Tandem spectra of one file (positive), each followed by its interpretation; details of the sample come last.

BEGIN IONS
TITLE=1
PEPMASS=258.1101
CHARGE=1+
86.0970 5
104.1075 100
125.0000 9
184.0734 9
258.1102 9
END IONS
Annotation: [M]+ of Glycero-3-phosphocholine (C8H21NO6P); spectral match. C[N+](C)(C)CCOP(=O)(O)OCC(O)CO. (Lipids and lipid-like molecules > Glycerophospholipids). It comes off at 11.8 min. CE 30.
Peaks: 86.0970 C5H12N+; 104.1075 C5H14NO+; 125.0000 C2H6O4P+; 184.0734 C5H15NO4P+; 258.1102 C8H21NO6P+ precursor

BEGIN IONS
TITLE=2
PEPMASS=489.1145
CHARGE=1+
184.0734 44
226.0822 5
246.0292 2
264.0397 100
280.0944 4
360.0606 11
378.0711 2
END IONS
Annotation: [M]+ of Citicoline (C14H27N4O11P2); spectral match. C[N+](C)(C)CCOP(=O)(O)OP(=O)(O)OCC1OC(n2ccc(N)nc2=O)C(O)C1O A positional isomer or stereoisomer could give the same spectrum. It comes off at 11.9 min. CE 30.
Peaks: 184.0734 C5H15NO4P+ phosphocholine head group; 226.0822 C9H12N3O4+ from *CC1OC(n2ccc(N)nc2=O)C(O)C1O; 246.0292 C5H14NO6P2+; 264.0397 C5H16NO7P2+

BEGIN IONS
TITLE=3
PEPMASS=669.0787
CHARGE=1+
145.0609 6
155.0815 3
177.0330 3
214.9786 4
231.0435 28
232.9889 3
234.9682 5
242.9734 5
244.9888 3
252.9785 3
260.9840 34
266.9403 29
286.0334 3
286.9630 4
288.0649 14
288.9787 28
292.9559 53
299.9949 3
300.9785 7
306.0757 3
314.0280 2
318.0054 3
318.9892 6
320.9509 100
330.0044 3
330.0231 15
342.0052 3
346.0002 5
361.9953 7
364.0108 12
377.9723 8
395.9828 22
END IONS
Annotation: Not annotated. It comes off at 11.9 min. CE 30.

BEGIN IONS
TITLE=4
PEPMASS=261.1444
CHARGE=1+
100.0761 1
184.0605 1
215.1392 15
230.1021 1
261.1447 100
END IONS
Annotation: C11H21N2O5+; most likely C11H20N2O5 as [M+H]+. No structure assigned. Likely class: Carboxylic acids and derivatives. It comes off at 11.9 min. CE 30.
Possible structures for C11H20N2O5 [M+H]+ (probability): CC(=O)NCCCCNC(CCC(=O)O)C(=O)O, p=0.14; none of these, p=0.86
Peaks: 100.0761 C5H10NO+; 215.1392 C10H19N2O3+; 230.1021 C10H16NO5+; 261.1447 C11H21N2O5+ precursor

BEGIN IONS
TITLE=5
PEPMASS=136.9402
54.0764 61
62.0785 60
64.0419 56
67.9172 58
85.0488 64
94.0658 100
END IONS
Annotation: No annotation. It comes off at 11.9 min. CE 30.

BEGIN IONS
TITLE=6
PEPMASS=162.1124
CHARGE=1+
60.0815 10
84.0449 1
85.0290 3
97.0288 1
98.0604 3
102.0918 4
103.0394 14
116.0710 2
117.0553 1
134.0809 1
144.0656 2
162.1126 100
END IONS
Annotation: Ion formula C7H16NO3+; adduct and structure open. It comes off at 11.9 min. CE 30.
Peaks: 60.0815 C3H10N+; 84.0449 C4H6NO+; 85.0290 C4H5O2+; 98.0604 C5H8NO+; 102.0918 C5H12NO+; 103.0394 C4H7O3+; 116.0710 C5H10NO2+; 134.0809 C5H12NO3+; 162.1126 C7H16NO3+ precursor

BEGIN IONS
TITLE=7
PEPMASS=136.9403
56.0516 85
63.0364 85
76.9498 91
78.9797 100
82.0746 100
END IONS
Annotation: Not annotated. It comes off at 11.9 min. CE 30.

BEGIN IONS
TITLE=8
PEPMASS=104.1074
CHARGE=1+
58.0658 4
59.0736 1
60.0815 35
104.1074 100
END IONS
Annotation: Best structure, with high confidence: Choline, C[N+](C)(C)CCO (C5H14NO, [M]+). It comes off at 11.9 min. CE 30.
Possible structures for C5H14NO [M]+ (probability): Choline, C[N+](C)(C)CCO, p=0.93; none of these, p=0.07
Peaks: 58.0658 C3H8N+ dimethyliminium; 60.0815 C3H10N+ protonated trimethylamine; 104.1074 C5H14NO+ precursor

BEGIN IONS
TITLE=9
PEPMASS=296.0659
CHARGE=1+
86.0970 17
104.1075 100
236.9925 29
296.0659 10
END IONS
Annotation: Best structure, with high confidence: Glycero-3-phosphocholine, C[N+](C)(C)CCOP(=O)([O-])OCC(O)CO (C8H20NO6P, [M+K]+). Likely class: Glycerophospholipids. It comes off at 12.0 min. CE 30.
Possible structures for C8H20NO6P [M+K]+ (probability): Glycero-3-phosphocholine, C[N+](C)(C)CCOP(=O)([O-])OCC(O)CO, p=0.95; none of these, p=0.05
Peaks: 86.0970 C5H12N+; 104.1075 C5H14NO+ choline; 236.9925 C5H11KO6P+ from *CCOP(=O)([O-])OCC(O)CO; 296.0659 C8H20KNO6P+ precursor

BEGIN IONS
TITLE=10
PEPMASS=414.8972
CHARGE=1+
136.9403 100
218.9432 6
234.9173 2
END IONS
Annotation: Unknown. It comes off at 12.0 min. CE 30.

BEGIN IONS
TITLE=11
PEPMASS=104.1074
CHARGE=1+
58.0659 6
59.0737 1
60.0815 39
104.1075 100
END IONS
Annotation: Best structure, with high confidence: Choline, C[N+](C)(C)CCO (C5H14NO, [M]+). Likely class: Organonitrogen compounds. It comes off at 12.0 min. CE 30.
Possible structures for C5H14NO [M]+ (probability): Choline, C[N+](C)(C)CCO, p=0.93; none of these, p=0.07
Peaks: 58.0659 C3H8N+ dimethyliminium; 60.0815 C3H10N+ protonated trimethylamine; 104.1075 C5H14NO+ precursor

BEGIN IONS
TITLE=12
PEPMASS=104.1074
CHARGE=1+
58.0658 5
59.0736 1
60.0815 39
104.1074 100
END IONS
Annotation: Best structure, with high confidence: Choline, C[N+](C)(C)CCO (C5H14NO, [M]+). It comes off at 12.1 min. CE 30.
Possible structures for C5H14NO [M]+ (probability): Choline, C[N+](C)(C)CCO, p=0.93; none of these, p=0.07
Peaks: 58.0658 C3H8N+ dimethyliminium; 60.0815 C3H10N+ protonated trimethylamine; 104.1074 C5H14NO+ precursor

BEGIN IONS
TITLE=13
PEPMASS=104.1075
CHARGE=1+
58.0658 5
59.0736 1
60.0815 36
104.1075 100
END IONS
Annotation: Best structure, with high confidence: Choline, C[N+](C)(C)CCO (C5H14NO, [M]+). Likely class: Organonitrogen compounds. It comes off at 12.1 min. CE 30.
Possible structures for C5H14NO [M]+ (probability): Choline, C[N+](C)(C)CCO, p=0.93; none of these, p=0.07
Peaks: 58.0658 C3H8N+ dimethyliminium; 60.0815 C3H10N+ protonated trimethylamine; 104.1075 C5H14NO+ precursor

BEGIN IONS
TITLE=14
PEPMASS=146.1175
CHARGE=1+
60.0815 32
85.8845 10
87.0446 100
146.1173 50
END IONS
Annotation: Ion formula C7H16NO2+; adduct and structure open. It comes off at 12.2 min. CE 30.
Possible structures for C7H16NO2 [M]+ (probability): Deoxycarnitine, C[N+](C)(C)CCCC(=O)O, p=0.26; Acetylcholine, CC(=O)OCC[N+](C)(C)C, p=0.26; none of these, p=0.48
Peaks: 60.0815 C3H10N+; 87.0446 C4H7O2+; 146.1173 C7H16NO2+ precursor

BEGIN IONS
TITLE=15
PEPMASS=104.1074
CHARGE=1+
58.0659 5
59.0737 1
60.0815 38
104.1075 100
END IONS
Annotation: Best structure, with high confidence: Choline, C[N+](C)(C)CCO (C5H14NO, [M]+). Likely class: Organonitrogen compounds. It comes off at 12.2 min. CE 30.
Possible structures for C5H14NO [M]+ (probability): Choline, C[N+](C)(C)CCO, p=0.93; none of these, p=0.07
Peaks: 58.0659 C3H8N+ dimethyliminium; 60.0815 C3H10N+ protonated trimethylamine; 104.1075 C5H14NO+ precursor

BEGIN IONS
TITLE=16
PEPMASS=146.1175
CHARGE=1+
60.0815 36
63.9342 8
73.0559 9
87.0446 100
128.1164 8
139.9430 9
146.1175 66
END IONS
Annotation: Ion formula C7H16NO2+; adduct and structure open. It comes off at 12.3 min. CE 30.
Peaks: 60.0815 C3H10N+; 87.0446 C4H7O2+; 146.1175 C7H16NO2+ precursor

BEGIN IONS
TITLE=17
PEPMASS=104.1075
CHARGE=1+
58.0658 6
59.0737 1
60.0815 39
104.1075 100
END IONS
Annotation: Best structure, with high confidence: Choline, C[N+](C)(C)CCO (C5H14NO, [M]+). It comes off at 12.3 min. CE 30.
Possible structures for C5H14NO [M]+ (probability): Choline, C[N+](C)(C)CCO, p=0.93; none of these, p=0.07
Peaks: 58.0658 C3H8N+ dimethyliminium; 60.0815 C3H10N+ protonated trimethylamine; 104.1075 C5H14NO+ precursor

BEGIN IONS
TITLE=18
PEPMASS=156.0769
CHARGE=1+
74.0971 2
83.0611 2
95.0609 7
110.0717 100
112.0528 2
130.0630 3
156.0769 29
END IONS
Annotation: Best structure, with high confidence: histidine, NC(Cc1c[nH]cn1)C(=O)O (C6H9N3O2, [M+H]+). Likely class: Carboxylic acids and derivatives. It comes off at 12.3 min. CE 30.
Possible structures for C6H9N3O2 [M+H]+ (probability): histidine, NC(Cc1c[nH]cn1)C(=O)O, p=0.91; none of these, p=0.09
Peaks: 95.0609 C5H7N2+; 110.0717 C5H8N3+ histidine immonium; 156.0769 C6H10N3O2+ precursor

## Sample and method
Organism: Mus musculus
Instrument: Thermo Q Exactive HF-X Orbitrap
This injection: extract: acetonitrile/methanol/water 4/4/2; treatment: fed (control); genotype: wild type; material: Liver; method: HILIC positive mode
Dataset: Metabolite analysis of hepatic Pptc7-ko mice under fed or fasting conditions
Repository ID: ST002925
